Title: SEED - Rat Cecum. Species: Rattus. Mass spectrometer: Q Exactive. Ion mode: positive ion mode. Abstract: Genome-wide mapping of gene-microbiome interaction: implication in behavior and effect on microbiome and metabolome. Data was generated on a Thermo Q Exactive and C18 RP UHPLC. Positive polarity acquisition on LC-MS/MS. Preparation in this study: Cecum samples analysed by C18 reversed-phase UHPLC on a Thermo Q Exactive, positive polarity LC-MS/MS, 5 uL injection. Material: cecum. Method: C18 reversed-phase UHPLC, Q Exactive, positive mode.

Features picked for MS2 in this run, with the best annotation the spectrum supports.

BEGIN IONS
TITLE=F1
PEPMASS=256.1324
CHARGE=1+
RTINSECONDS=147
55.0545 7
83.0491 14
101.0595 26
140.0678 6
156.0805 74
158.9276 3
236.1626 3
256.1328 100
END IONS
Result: Likely formula C16H18NO2 ([M]+, ion C16H18NO2+).
Structure candidates for C16H18NO2 [M]+, most likely first: O=C(O)CCCC[n+]1ccc(-c2ccccc2)cc1 (in silico) 18% | O=C(O)CCCC[n+]1cccc(-c2ccccc2)c1 (in silico) 3% | none of these 79%
Fragment ions: m/z 55.0545 C4H7+ | m/z 83.0491 C5H7O+ | m/z 101.0595 C5H9O2+ | m/z 156.0805 C11H10N+ | m/z 256.1328 precursor

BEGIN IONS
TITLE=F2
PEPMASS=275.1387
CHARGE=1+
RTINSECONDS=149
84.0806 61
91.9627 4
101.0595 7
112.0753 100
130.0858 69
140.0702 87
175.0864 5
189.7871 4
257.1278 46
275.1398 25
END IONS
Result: Likely formula C15H18N2O3 ([M+H]+, ion C15H19N2O3+).
Structure candidates for C15H18N2O3 [M+H]+, most likely first: O=C(O)CCCCNCC(=O)c1c[nH]c2ccccc12 (in silico) 10% | none of these 90%
Fragment ions: m/z 84.0806 C5H10N+ | m/z 101.0595 C5H9O2+ | m/z 112.0753 C6H10NO+ | m/z 130.0858 C6H12NO2+ | m/z 140.0702 C7H10NO2+ | m/z 175.0864 C10H11N2O+ | m/z 257.1278 C15H17N2O2+ (H2O lost) | m/z 275.1398 precursor

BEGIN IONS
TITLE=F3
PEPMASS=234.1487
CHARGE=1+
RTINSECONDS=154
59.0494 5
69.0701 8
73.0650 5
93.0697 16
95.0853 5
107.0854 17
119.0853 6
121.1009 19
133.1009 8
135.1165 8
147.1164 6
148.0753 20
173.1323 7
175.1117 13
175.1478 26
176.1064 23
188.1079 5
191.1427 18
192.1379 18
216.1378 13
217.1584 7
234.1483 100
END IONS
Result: Best ion formula, uncertain: C14H20NO2+.
Fragment ions: m/z 59.0494 C3H7O+ | m/z 69.0701 C5H9+ | m/z 73.0650 C4H9O+ | m/z 93.0697 C7H9+ | m/z 95.0853 C7H11+ | m/z 107.0854 C8H11+ | m/z 119.0853 C9H11+ | m/z 121.1009 C9H13+ | m/z 133.1009 C10H13+ | m/z 135.1165 C10H15+ (C4H5NO2 lost) | m/z 147.1164 C11H15+ (C3H5NO2 lost) | m/z 148.0753 C9H10NO+ (C5H10O lost) | m/z 173.1323 C13H17+ (CH3NO2 lost) | m/z 175.1117 C12H15O+ (C2H5NO lost) | m/z 175.1478 C13H19+ (CHNO2 lost) | m/z 176.1064 C11H14NO+ (C3H6O lost) | m/z 191.1427 C13H19O+ (HNCO lost) | m/z 192.1379 C12H18NO+ (C2H2O lost) | m/z 216.1378 C14H18NO+ (H2O lost) | m/z 234.1483 precursor

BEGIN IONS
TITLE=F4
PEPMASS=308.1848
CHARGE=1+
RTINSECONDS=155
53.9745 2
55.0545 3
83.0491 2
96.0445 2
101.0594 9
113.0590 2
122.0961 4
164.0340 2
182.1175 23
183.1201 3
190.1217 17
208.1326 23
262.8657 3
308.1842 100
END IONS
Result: Composition C17H26NO4+; not identified further.
Fragment ions: m/z 55.0545 C4H7+ | m/z 83.0491 C5H7O+ | m/z 96.0445 C5H6NO+ | m/z 101.0594 C5H9O2+ | m/z 113.0590 C6H9O2+ | m/z 122.0961 C8H12N+ | m/z 164.0340 C8H6NO3+ | m/z 182.1175 C10H16NO2+ | m/z 190.1217 C12H16NO+ | m/z 208.1326 C12H18NO2+ | m/z 308.1842 precursor

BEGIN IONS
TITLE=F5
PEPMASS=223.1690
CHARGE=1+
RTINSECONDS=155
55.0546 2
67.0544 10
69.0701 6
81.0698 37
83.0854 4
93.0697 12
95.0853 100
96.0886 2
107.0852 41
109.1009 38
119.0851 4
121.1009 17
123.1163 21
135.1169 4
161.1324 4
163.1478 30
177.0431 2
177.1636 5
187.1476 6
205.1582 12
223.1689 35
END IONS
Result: Composition C14H23O2+; not identified further.
Fragment ions: m/z 67.0544 C5H7+ | m/z 69.0701 C5H9+ | m/z 81.0698 C6H9+ | m/z 83.0854 C6H11+ | m/z 93.0697 C7H9+ | m/z 95.0853 C7H11+ | m/z 107.0852 C8H11+ | m/z 109.1009 C8H13+ | m/z 119.0851 C9H11+ | m/z 121.1009 C9H13+ | m/z 123.1163 C9H15+ | m/z 161.1324 C12H17+ (C2H6O2 lost) | m/z 163.1478 C12H19+ (C2H4O2 lost) | m/z 177.1636 C13H21+ (CH2O2 lost) | m/z 187.1476 C14H19+ (2 H2O lost) | m/z 205.1582 C14H21O+ (H2O lost) | m/z 223.1689 precursor

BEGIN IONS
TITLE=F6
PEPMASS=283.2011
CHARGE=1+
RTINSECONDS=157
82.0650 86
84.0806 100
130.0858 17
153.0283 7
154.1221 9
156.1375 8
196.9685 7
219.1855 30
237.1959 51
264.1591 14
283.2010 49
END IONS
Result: Composition C15H27N2O3+; not identified further.
Fragment ions: m/z 82.0650 C5H8N+ | m/z 84.0806 C5H10N+ | m/z 130.0858 C6H12NO2+ | m/z 154.1221 C9H16NO+ | m/z 156.1375 C9H18NO+ | m/z 219.1855 C14H23N2+ (CH2O2 + H2O lost) | m/z 237.1959 C14H25N2O+ (CH2O2 lost) | m/z 283.2010 precursor

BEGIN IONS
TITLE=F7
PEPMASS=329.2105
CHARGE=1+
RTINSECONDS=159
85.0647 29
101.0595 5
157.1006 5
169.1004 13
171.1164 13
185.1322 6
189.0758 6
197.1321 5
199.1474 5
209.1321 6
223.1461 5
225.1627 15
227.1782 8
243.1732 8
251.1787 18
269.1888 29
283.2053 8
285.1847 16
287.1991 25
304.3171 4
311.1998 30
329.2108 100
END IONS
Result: Composition C21H29O3+; not identified further.
Fragment ions: m/z 85.0647 C5H9O+ | m/z 101.0595 C5H9O2+ | m/z 157.1006 C12H13+ | m/z 169.1004 C13H13+ | m/z 171.1164 C13H15+ | m/z 185.1322 C14H17+ | m/z 197.1321 C15H17+ | m/z 199.1474 C15H19+ | m/z 209.1321 C16H17+ | m/z 225.1627 C17H21+ | m/z 227.1782 C17H23+ | m/z 243.1732 C17H23O+ (C4H6O2 lost) | m/z 251.1787 C19H23+ (C2H6O3 lost) | m/z 269.1888 C19H25O+ (C2H4O2 lost) | m/z 283.2053 C20H27O+ (CH2O2 lost) | m/z 285.1847 C19H25O2+ (C2H4O lost) | m/z 287.1991 C19H27O2+ (C2H2O lost) | m/z 311.1998 C21H27O2+ (H2O lost) | m/z 329.2108 precursor

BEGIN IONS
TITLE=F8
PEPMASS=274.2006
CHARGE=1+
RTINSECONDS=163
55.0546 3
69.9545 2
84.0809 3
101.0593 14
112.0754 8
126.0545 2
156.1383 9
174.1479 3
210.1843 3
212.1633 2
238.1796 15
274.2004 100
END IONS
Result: Composition C14H28NO4+; not identified further. Class: Fatty Acyls.
Fragment ions: m/z 55.0546 C4H7+ | m/z 84.0809 C5H10N+ | m/z 101.0593 C5H9O2+ | m/z 112.0754 C6H10NO+ | m/z 126.0545 C6H8NO2+ | m/z 156.1383 C9H18NO+ | m/z 174.1479 C9H20NO2+ | m/z 210.1843 C13H24NO+ (CH2O2 + H2O lost) | m/z 212.1633 C12H22NO2+ (C2H6O2 lost) | m/z 238.1796 C14H24NO2+ (2 H2O lost) | m/z 274.2004 precursor

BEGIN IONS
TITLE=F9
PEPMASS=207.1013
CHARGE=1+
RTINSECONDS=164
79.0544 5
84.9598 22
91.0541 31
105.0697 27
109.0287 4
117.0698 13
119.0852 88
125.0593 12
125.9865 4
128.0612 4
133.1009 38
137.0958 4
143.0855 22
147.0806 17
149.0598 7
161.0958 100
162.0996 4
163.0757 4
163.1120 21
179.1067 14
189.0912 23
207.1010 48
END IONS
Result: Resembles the [M+H]+ spectrum of 2-Methyl-3-methoxy-4-phenylbutyric acid (COC(Cc1ccccc1)C(C)C(=O)O, m/z 209.1172); the precursor differs by -H2. Formula C12H14O3, [M+H]+. The formula is firmer than the structure.
Fragment ions: m/z 79.0544 C6H7+ | m/z 91.0541 C7H7+ | m/z 105.0697 C8H9+ | m/z 117.0698 C9H9+ (C3H6O3 lost) | m/z 119.0852 C9H11+ (C3H4O3 lost) | m/z 133.1009 C10H13+ (C2H2O3 lost) | m/z 143.0855 C11H11+ (CH2O2 + H2O lost) | m/z 147.0806 C10H11O+ (C2H4O2 lost) | m/z 149.0598 C9H9O2+ (C3H6O lost) | m/z 161.0958 C11H13O+ (CH2O2 lost) | m/z 163.0757 C10H11O2+ (C2H4O lost) | m/z 163.1120 C11H15O+ (CO2 lost) | m/z 179.1067 C11H15O2+ (CO lost) | m/z 189.0912 C12H13O2+ (H2O lost) | m/z 207.1010 precursor

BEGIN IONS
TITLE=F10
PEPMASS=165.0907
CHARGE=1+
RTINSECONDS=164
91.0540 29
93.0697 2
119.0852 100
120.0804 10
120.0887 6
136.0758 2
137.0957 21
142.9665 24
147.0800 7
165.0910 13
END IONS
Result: Composition C10H13O2+; not identified further.
Fragment ions: m/z 91.0540 C7H7+ (C3H6O2 lost) | m/z 119.0852 C9H11+ (CH2O2 lost) | m/z 137.0957 C9H13O+ (CO lost) | m/z 147.0800 C10H11O+ (H2O lost) | m/z 165.0910 precursor

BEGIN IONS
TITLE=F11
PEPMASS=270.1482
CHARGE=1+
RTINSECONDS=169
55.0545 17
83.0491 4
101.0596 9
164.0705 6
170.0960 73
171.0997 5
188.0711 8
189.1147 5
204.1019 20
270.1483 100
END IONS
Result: Likely formula C17H19NO2 ([M+H]+, ion C17H20NO2+).
Fragment ions: m/z 55.0545 C4H7+ | m/z 83.0491 C5H7O+ | m/z 101.0596 C5H9O2+ | m/z 164.0705 C9H10NO2+ | m/z 170.0960 C12H12N+ | m/z 188.0711 C11H10NO2+ (C6H10 lost) | m/z 204.1019 C12H14NO2+ (C5H6 lost) | m/z 270.1483 precursor

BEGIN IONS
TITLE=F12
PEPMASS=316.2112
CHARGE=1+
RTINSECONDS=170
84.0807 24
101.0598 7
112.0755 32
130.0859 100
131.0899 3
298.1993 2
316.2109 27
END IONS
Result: Likely formula C16H29NO5 ([M+H]+, ion C16H30NO5+).
Fragment ions: m/z 84.0807 C5H10N+ | m/z 101.0598 C5H9O2+ | m/z 112.0755 C6H10NO+ | m/z 130.0859 C6H12NO2+ | m/z 316.2109 precursor

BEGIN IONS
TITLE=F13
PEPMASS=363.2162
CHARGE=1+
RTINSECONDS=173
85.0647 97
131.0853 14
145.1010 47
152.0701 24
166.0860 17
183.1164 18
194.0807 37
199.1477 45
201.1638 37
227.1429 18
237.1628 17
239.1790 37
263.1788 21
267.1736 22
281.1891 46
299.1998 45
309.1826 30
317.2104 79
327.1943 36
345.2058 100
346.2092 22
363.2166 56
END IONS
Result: Likely formula C21H30O5 ([M+H]+, ion C21H31O5+).
Structure candidates for C21H30O5 [M+H]+, most likely first: 5beta-Dihydroaldosterone, CC12CCC(=O)CC1CCC1C2C(O)CC2(C=O)C(C(=O)CO)CCC12 10% | CC(=O)C1CCC2C3CCC4CC(=O)CCC4(C)C3C(O)CC12C(=O)O 5% | none of these 85%
Fragment ions: m/z 85.0647 C5H9O+ | m/z 131.0853 C10H11+ | m/z 145.1010 C11H13+ | m/z 183.1164 C14H15+ | m/z 199.1477 C15H19+ | m/z 201.1638 C15H21+ | m/z 227.1429 C16H19O+ | m/z 237.1628 C18H21+ | m/z 239.1790 C18H23+ | m/z 263.1788 C20H23+ | m/z 267.1736 C19H23O+ (C2H8O4 lost) | m/z 281.1891 C20H25O+ (CH6O4 lost) | m/z 299.1998 C20H27O2+ (CH2O2 + H2O lost) | m/z 317.2104 C20H29O3+ (CH2O2 lost) | m/z 327.1943 C21H27O3+ (2 H2O lost) | m/z 345.2058 C21H29O4+ (H2O lost) | m/z 363.2166 precursor

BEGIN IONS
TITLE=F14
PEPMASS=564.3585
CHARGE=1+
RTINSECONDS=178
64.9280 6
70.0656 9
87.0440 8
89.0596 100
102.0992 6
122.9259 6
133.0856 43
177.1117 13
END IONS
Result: [M+NH4]+ of C24H50O13: dodecaethylene glycol, OCCOCCOCCOCCOCCOCCOCCOCCOCCOCCOCCOCCO. Class: Organooxygen compounds.
Structure candidates for C24H50O13 [M+NH4]+, most likely first: dodecaethylene glycol, OCCOCCOCCOCCOCCOCCOCCOCCOCCOCCOCCOCCO 95% | none of these 5%
Fragment ions: m/z 87.0440 C4H7O2+ | m/z 89.0596 C4H9O2+ from *CCOCCO | m/z 133.0856 C6H13O3+ from *CCOCCOCCO | m/z 177.1117 C8H17O4+ from *CCOCCOCCOCCO

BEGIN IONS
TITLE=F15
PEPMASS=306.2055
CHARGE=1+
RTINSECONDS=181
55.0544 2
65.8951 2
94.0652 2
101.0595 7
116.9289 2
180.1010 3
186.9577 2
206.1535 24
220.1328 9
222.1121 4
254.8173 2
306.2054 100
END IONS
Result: Composition C18H28NO3+; not identified further.
Fragment ions: m/z 55.0544 C4H7+ | m/z 94.0652 C6H8N+ | m/z 101.0595 C5H9O2+ | m/z 180.1010 C10H14NO2+ | m/z 206.1535 C13H20NO+ | m/z 220.1328 C13H18NO2+ (C5H10O lost) | m/z 222.1121 C12H16NO3+ (C6H12 lost) | m/z 306.2054 precursor

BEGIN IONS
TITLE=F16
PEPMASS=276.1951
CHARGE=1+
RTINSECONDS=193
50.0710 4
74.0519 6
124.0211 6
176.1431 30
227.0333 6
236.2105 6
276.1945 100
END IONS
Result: Likely formula C17H25NO2 ([M+H]+, ion C17H26NO2+).
Fragment ions: m/z 176.1431 C12H18N+ | m/z 276.1945 precursor

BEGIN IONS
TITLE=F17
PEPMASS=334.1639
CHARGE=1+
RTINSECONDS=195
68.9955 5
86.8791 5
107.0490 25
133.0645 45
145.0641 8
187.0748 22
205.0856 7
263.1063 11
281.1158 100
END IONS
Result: Composition C18H24NO5+; not identified further.
Fragment ions: m/z 107.0490 C7H7O+ | m/z 133.0645 C9H9O+ | m/z 145.0641 C10H9O+ | m/z 187.0748 C12H11O2+ | m/z 205.0856 C12H13O3+ | m/z 263.1063 C18H15O2+ (H9NO3 lost) | m/z 281.1158 C18H17O3+ (2 H2O + NH3 lost)

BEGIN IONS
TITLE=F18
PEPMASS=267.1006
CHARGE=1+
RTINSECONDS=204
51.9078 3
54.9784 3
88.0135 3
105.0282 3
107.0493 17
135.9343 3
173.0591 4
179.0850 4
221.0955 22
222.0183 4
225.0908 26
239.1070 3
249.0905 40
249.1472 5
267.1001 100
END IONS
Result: Composition C17H15O3+; not identified further.
Fragment ions: m/z 107.0493 C7H7O+ | m/z 173.0591 C11H9O2+ (C6H6O lost) | m/z 179.0850 C14H11+ (C3H4O3 lost) | m/z 221.0955 C16H13O+ (CH2O2 lost) | m/z 225.0908 C15H13O2+ (C2H2O lost) | m/z 239.1070 C16H15O2+ (CO lost) | m/z 249.0905 C17H13O2+ (H2O lost) | m/z 267.1001 precursor

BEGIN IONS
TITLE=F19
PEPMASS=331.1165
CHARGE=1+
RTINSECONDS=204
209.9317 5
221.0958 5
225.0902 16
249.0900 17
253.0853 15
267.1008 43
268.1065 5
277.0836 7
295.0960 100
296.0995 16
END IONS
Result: Likely formula C18H18O6 ([M+H]+, ion C18H19O6+).
Structure candidates for C18H18O6 [M+H]+, most likely first: O=C(O)CCc1ccc(O)c(-c2cc(CCC(=O)O)ccc2O)c1 26% | O=C(O)CCc1ccc(Oc2cc(CCC(=O)O)ccc2O)cc1 8% | none of these 66%
Fragment ions: m/z 221.0958 C16H13O+ | m/z 225.0902 C15H13O2+ | m/z 249.0900 C17H13O2+ (CH6O4 lost) | m/z 253.0853 C16H13O3+ (C2H6O3 lost) | m/z 267.1008 C17H15O3+ (CH2O2 + H2O lost) | m/z 295.0960 C18H15O4+ (2 H2O lost)

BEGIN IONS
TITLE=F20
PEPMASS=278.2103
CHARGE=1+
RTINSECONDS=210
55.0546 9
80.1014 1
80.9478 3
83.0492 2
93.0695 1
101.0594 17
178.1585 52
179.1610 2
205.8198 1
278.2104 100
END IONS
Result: Composition C17H28NO2+; not identified further.
Fragment ions: m/z 55.0546 C4H7+ | m/z 83.0492 C5H7O+ | m/z 101.0594 C5H9O2+ | m/z 178.1585 C12H20N+ | m/z 278.2104 precursor

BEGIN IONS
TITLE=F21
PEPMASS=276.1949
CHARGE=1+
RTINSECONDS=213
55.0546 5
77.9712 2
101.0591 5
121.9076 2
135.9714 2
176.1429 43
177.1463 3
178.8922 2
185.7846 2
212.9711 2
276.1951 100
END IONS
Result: Composition C17H26NO2+; not identified further.
Fragment ions: m/z 55.0546 C4H7+ | m/z 101.0591 C5H9O2+ | m/z 176.1429 C12H18N+ | m/z 276.1951 precursor

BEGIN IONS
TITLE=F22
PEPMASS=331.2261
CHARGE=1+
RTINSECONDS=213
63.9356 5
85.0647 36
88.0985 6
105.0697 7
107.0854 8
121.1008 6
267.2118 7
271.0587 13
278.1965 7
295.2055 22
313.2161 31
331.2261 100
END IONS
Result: Composition C21H31O3+; not identified further.
Fragment ions: m/z 85.0647 C5H9O+ | m/z 105.0697 C8H9+ | m/z 107.0854 C8H11+ | m/z 121.1008 C9H13+ | m/z 295.2055 C21H27O+ (2 H2O lost) | m/z 313.2161 C21H29O2+ (H2O lost) | m/z 331.2261 precursor

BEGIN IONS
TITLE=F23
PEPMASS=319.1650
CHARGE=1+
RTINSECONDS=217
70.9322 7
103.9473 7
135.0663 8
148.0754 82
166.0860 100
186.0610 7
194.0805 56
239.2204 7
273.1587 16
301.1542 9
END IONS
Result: Likely formula C17H22N2O4 ([M+H]+, ion C17H23N2O4+).
Fragment ions: m/z 148.0754 C9H10NO+ | m/z 166.0860 C9H12NO2+ | m/z 194.0805 C10H12NO3+ | m/z 273.1587 C16H21N2O2+ (CH2O2 lost) | m/z 301.1542 C17H21N2O3+ (H2O lost)

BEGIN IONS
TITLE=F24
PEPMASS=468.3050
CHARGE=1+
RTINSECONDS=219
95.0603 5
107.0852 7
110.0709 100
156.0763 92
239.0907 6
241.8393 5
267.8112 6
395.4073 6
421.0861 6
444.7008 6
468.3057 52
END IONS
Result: Likely formula C24H41N3O6 ([M+H]+, ion C24H42N3O6+).
Fragment ions: m/z 95.0603 C5H7N2+ | m/z 107.0852 C8H11+ | m/z 110.0709 C5H8N3+ | m/z 156.0763 C6H10N3O2+ | m/z 239.0907 C12H15O5+ | m/z 468.3057 precursor

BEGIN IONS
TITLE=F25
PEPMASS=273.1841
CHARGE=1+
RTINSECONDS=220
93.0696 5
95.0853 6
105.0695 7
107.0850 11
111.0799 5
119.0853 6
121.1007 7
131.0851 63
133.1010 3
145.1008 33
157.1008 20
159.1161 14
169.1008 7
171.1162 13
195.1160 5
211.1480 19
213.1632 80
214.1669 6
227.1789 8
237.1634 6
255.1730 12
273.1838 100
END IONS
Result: Composition C18H25O2+; not identified further.
Structure candidates for C18H24O2 [M+H]+, most likely first: CC1(CC(=O)O)CCCC2(C)c3ccccc3CCC12 (in silico) 9% | COC(=O)C1(C)CCCC2(C)c3ccccc3CCC12 4% | Cc1ccc2c(c1)C1(C)CCCC(C)(C(=O)O)C1CC2 3% | none of these 84%
Fragment ions: m/z 93.0696 C7H9+ | m/z 95.0853 C7H11+ | m/z 105.0695 C8H9+ | m/z 107.0850 C8H11+ | m/z 111.0799 C7H11O+ | m/z 119.0853 C9H11+ | m/z 121.1007 C9H13+ | m/z 131.0851 C10H11+ | m/z 133.1010 C10H13+ | m/z 145.1008 C11H13+ | m/z 157.1008 C12H13+ | m/z 159.1161 C12H15+ | m/z 169.1008 C13H13+ | m/z 171.1162 C13H15+ | m/z 195.1160 C15H15+ (C3H10O2 lost) | m/z 211.1480 C16H19+ (C2H6O2 lost) | m/z 213.1632 C16H21+ (C2H4O2 lost) | m/z 227.1789 C17H23+ (CH2O2 lost) | m/z 237.1634 C18H21+ (2 H2O lost) | m/z 255.1730 C18H23O+ (H2O lost) | m/z 273.1838 precursor
